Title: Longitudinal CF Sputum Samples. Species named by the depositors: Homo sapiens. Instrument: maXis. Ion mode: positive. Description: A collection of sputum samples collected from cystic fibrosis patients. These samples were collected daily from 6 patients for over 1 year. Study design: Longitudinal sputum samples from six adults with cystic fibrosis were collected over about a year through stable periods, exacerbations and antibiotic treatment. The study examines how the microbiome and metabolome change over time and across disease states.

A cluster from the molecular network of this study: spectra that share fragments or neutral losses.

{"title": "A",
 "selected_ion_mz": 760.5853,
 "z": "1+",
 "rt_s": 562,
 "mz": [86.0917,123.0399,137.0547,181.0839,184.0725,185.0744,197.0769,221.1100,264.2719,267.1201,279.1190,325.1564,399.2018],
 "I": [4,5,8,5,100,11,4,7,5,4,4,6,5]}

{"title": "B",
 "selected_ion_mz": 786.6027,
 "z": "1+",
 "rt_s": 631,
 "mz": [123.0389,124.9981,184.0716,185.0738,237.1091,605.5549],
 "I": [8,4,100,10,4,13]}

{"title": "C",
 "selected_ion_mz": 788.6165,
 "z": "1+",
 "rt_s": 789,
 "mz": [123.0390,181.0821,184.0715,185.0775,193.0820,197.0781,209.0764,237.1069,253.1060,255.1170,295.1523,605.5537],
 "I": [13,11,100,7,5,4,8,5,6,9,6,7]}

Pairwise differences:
C vs B: delta m/z 2.0137, +H2
B vs A: delta m/z 26.0174, +C2H2

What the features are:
B: Fragments are those of a phosphatidylcholine. Mass fits PC 36:2, C44H84NO8P, as [M+H]+. Only the total of carbons and double bonds is known.
C: Level 3: PC 36:1 | C44H86NO8P | [M+H]+. Only the total of carbons and double bonds is known.
A: Fragments are those of a phosphatidylcholine. Mass fits PC 34:1, C42H82NO8P, as [M+H]+.
